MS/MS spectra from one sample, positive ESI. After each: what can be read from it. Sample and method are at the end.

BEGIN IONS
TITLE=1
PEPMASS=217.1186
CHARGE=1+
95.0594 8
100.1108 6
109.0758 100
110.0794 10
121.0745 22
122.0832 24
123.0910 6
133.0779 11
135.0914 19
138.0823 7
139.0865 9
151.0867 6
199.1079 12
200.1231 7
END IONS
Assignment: Likely formula C9H16N2O4 ([M+H]+, ion C9H17N2O4+). Retention 0.3 min.
Peaks: 199.1079 C9H15N2O3+ loss of H2O; 151.0867 C8H11N2O+ loss of CH6O3; 139.0865 C7H11N2O+ loss of C2H6O3; 135.0914 C8H11N2+ loss of CH6O4; 123.0910 C7H11N2+ loss of C2H6O4; 122.0832 C7H10N2+•; 109.0758 C6H9N2+; 100.1108 C6H14N+; 95.0594 C5H7N2+

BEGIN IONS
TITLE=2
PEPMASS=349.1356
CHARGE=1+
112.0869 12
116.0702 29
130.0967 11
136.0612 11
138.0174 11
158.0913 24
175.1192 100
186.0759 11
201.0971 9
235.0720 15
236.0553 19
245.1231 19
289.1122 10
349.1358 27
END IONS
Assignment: Likely formula C12H20N4O8 ([M+H]+, ion C12H21N4O8+). Likely class: Carboxylic acids and derivatives. Retention 0.4 min.
Candidates for C12H20N4O8 [M+H]+, with the chance of each: N=C(N)NCCCC(NC(=O)C(O)(CC(=O)O)CC(=O)O)C(=O)O, p=26%; N2-(2-Carboxymethyl-2-hydroxysuccinoyl)arginine, COC(=O)C(O)(CC(=O)O)C(=O)NC(CCCNC(=N)N)C(=O)O, p=6%; not listed, p=68%
Peaks: 349.1358 precursor; 289.1122 C10H17N4O6+ loss of C2H4O2; 245.1231 C9H17N4O4+; 236.0553 C11H10NO5+; 235.0720 C11H11N2O4+; 201.0971 C7H13N4O3+; 186.0759 C8H12NO4+; 175.1192 C6H15N4O2+; 158.0913 C6H12N3O2+; 136.0612 C4H10NO4+; 130.0967 C5H12N3O+; 116.0702 C5H10NO2+; 112.0869 C5H10N3+

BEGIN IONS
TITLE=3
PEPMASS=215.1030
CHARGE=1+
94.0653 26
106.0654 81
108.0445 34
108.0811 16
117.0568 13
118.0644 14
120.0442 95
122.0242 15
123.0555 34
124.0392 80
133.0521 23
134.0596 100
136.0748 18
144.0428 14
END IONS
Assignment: Likely formula C9H14N2O4 ([M+H]+, ion C9H15N2O4+). Retention 0.4 min.
Peaks: 136.0748 C8H10NO+ loss of CH5NO3; 134.0596 C8H8NO+ loss of CH7NO3; 133.0521 C8H7NO+•; 124.0392 C6H6NO2+ loss of C3H9NO2; 123.0555 C6H7N2O+ loss of C3H8O3; 122.0242 C6H4NO2+ loss of C3H11NO2; 120.0442 C7H6NO+ loss of C2H9NO3; 118.0644 C8H8N+ loss of CH7NO4; 117.0568 C8H7N+•; 108.0811 C7H10N+; 108.0445 C6H6NO+; 106.0654 C7H8N+; 94.0653 C6H8N+

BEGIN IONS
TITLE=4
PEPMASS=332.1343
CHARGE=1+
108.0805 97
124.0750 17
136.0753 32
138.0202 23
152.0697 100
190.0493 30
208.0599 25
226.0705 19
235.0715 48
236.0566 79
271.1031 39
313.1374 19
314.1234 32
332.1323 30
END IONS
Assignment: Likely formula C14H21NO8 ([M+H]+, ion C14H22NO8+). Retention 0.4 min.
Candidates for C14H21NO8 [M+H]+, with the chance of each: Cc1ncc(COCC2OC(O)C(O)C(O)C2O)c(CO)c1O, p=7%; Pyridoxine + O-Hex, Cc1ncc(COC2OC(CO)C(O)C(O)C2O)c(CO)c1O, p=4%; not listed, p=89%
Peaks: 332.1323 precursor; 314.1234 C14H20NO7+ loss of H2O; 271.1031 C12H17NO6+•; 236.0566 C11H10NO5+ loss of C3H12O3; 226.0705 C10H12NO5+; 152.0697 C8H10NO2+; 136.0753 C8H10NO+; 124.0750 C7H10NO+; 108.0805 C7H10N+

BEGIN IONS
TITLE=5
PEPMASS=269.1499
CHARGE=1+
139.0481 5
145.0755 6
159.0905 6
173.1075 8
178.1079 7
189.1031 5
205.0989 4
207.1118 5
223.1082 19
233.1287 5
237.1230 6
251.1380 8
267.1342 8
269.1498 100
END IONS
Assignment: Likely formula C13H20N2O4 ([M+H]+, ion C13H21N2O4+). Retention 0.4 min.
Peaks: 269.1498 precursor; 251.1380 C13H19N2O3+ loss of H2O; 237.1230 C12H17N2O3+ loss of CH4O; 233.1287 C13H17N2O2+ loss of 2 H2O; 223.1082 C11H15N2O3+ loss of C2H6O; 207.1118 C11H15N2O2+ loss of C2H6O2; 189.1031 C11H13N2O+ loss of C2H8O3; 178.1079 C7H16NO4+ loss of C6H5N; 173.1075 C11H13N2+ loss of C2H8O4; 159.0905 C10H11N2+; 145.0755 C9H9N2+

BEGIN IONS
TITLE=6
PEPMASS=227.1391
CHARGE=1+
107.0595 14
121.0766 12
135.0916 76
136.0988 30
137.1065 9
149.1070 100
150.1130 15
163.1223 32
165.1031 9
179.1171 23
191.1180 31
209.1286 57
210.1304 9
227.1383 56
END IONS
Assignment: Likely formula C11H18N2O3 ([M+H]+, ion C11H19N2O3+). Retention 0.5 min.
Peaks: 227.1383 precursor; 209.1286 C11H17N2O2+ loss of H2O; 191.1180 C11H15N2O+ loss of 2 H2O; 179.1171 C10H15N2O+ loss of CH4O2; 165.1031 C9H13N2O+ loss of C2H6O2; 163.1223 C10H15N2+ loss of CH2O2 + H2O; 149.1070 C9H13N2+ loss of C2H6O3; 137.1065 C8H13N2+ loss of C3H6O3; 136.0988 C8H12N2+•; 135.0916 C8H11N2+ loss of C3H8O3; 121.0766 C7H9N2+; 107.0595 C6H7N2+

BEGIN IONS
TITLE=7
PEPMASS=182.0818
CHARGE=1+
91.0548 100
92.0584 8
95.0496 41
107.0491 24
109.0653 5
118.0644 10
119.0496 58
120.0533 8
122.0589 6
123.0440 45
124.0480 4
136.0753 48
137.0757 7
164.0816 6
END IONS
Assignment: [M+H]+, C9H11NO3, NC(Cc1ccc(O)cc1)C(=O)O, Tyrosine [level 2]. Class: Organic acids and derivatives > Carboxylic acids and derivatives. Retention 0.5 min.
Peaks: 136.0753 C8H10NO+ tyrosine immonium; 123.0440 C7H7O2+ loss of C2H5NO; 119.0496 C8H7O+ loss of CH5NO2; 109.0653 C7H9O+ (piece *Cc1ccc(O)cc1); 107.0491 C7H7O+ hydroxybenzyl; 95.0496 C6H7O+ (piece *c1ccc(O)cc1); 91.0548 C7H7+ benzyl/tropylium

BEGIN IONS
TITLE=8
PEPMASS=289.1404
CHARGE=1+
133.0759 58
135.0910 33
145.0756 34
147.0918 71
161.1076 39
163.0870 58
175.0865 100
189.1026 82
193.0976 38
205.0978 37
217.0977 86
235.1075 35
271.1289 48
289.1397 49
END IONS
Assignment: Likely formula C12H20N2O6 ([M+H]+, ion C12H21N2O6+). Likely class: Diazines. Retention 0.5 min.
Candidates for C12H20N2O6 [M+H]+, with the chance of each: 4-[6-(2,3,4-trihydroxybutyl)pyrazin-2-yl]butane-1,2,3-triol, OCC(O)C(O)Cc1cncc(CC(O)C(O)CO)n1, p=9%; 4-[5-(2,3,4-trihydroxybutyl)pyrazin-2-yl]butane-1,2,3-triol, OCC(O)C(O)Cc1cnc(CC(O)C(O)CO)cn1 (in silico), p=6%; not listed, p=85%
Peaks: 289.1397 precursor; 271.1289 C12H19N2O5+ loss of H2O; 235.1075 C12H15N2O3+ loss of 3 H2O; 217.0977 C12H13N2O2+ loss of H8O4; 205.0978 C11H13N2O2+ loss of CH8O4; 193.0976 C10H13N2O2+ loss of C2H8O4; 189.1026 C11H13N2O+; 175.0865 C10H11N2O+; 163.0870 C9H11N2O+; 161.1076 C10H13N2+; 145.0756 C9H9N2+; 135.0910 C8H11N2+; 133.0759 C8H9N2+

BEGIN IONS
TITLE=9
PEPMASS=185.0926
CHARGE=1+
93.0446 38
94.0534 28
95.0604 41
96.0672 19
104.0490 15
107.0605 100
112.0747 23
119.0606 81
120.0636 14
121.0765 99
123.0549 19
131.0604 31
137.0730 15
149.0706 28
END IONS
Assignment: Likely formula C8H12N2O3 ([M+H]+, ion C8H13N2O3+). Likely class: Diazines. Retention 0.5 min.
Candidates for C8H12N2O3 [M+H]+, with the chance of each: 4-pyrazin-2-ylbutane-1,2,3-triol, OCC(O)C(O)Cc1cnccn1, p=49%; 3-[3-(hydroxymethyl)pyrazin-2-yl]propane-1,2-diol, OCc1nccnc1CC(O)CO, p=4%; not listed, p=47%
Peaks: 149.0706 C8H9N2O+ loss of 2 H2O; 131.0604 C8H7N2+ loss of 3 H2O; 123.0549 C6H7N2O+ loss of C2H6O2; 121.0765 C7H9N2+ loss of CH2O2 + H2O; 119.0606 C7H7N2+ loss of CH6O3; 112.0747 C6H10NO+ loss of C2H3NO2; 107.0605 C6H7N2+ loss of C2H6O3; 104.0490 C7H6N+ loss of CH7NO3; 95.0604 C5H7N2+ loss of C3H6O3; 94.0534 C5H6N2+•; 93.0446 C5H5N2+ loss of C3H8O3

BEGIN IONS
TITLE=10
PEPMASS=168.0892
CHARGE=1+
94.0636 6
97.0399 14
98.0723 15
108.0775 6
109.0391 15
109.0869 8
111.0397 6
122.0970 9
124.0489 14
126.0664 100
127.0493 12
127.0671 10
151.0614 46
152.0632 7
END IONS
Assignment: Likely formula C6H9N5O ([M+H]+, ion C6H10N5O+). Likely class: Diazines. Retention 0.6 min.
Peaks: 151.0614 C6H7N4O+ loss of NH3; 126.0664 C5H8N3O+ loss of CH2N2; 109.0391 C5H5N2O+ loss of CH5N3; 97.0399 C4H5N2O+ loss of C2H5N3

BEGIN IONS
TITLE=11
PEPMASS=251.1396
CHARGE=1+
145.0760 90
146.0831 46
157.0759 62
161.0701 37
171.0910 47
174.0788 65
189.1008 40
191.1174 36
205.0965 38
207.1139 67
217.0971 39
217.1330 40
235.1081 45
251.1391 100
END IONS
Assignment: Composition C13H19N2O3+; not identified further. Retention 0.6 min.
Peaks: 251.1391 precursor; 235.1081 C12H15N2O3+ loss of CH4; 217.0971 C12H13N2O2+ loss of CH6O; 207.1139 C11H15N2O2+ loss of C2H4O; 205.0965 C11H13N2O2+ loss of C2H6O; 191.1174 C11H15N2O+ loss of C2H4O2; 189.1008 C11H13N2O+ loss of C2H6O2; 174.0788 C10H10N2O+•; 171.0910 C11H11N2+ loss of C2H8O3; 161.0701 C9H9N2O+ loss of C4H10O2; 157.0759 C10H9N2+ loss of C3H10O3; 146.0831 C9H10N2+•; 145.0760 C9H9N2+

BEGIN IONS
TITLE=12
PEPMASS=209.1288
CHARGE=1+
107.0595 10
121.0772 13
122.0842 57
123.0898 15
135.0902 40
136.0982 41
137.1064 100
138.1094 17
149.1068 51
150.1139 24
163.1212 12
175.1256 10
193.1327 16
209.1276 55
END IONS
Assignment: Composition C11H17N2O2+; not identified further. Retention 0.6 min.
Peaks: 209.1276 precursor; 150.1139 C9H14N2+•; 149.1068 C9H13N2+ loss of C2H4O2; 137.1064 C8H13N2+ loss of C3H4O2; 136.0982 C8H12N2+•; 122.0842 C7H10N2+•; 121.0772 C7H9N2+ loss of C4H8O2; 107.0595 C6H7N2+

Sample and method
Organism: Solanum tuberosum
MS platform: maXis Impact
Sample: treatment: Chips; flesh color: White; method: C18 reversed-phase, positive polarity, maXis Impact; strain: Atlantic; material: potato tuber
Data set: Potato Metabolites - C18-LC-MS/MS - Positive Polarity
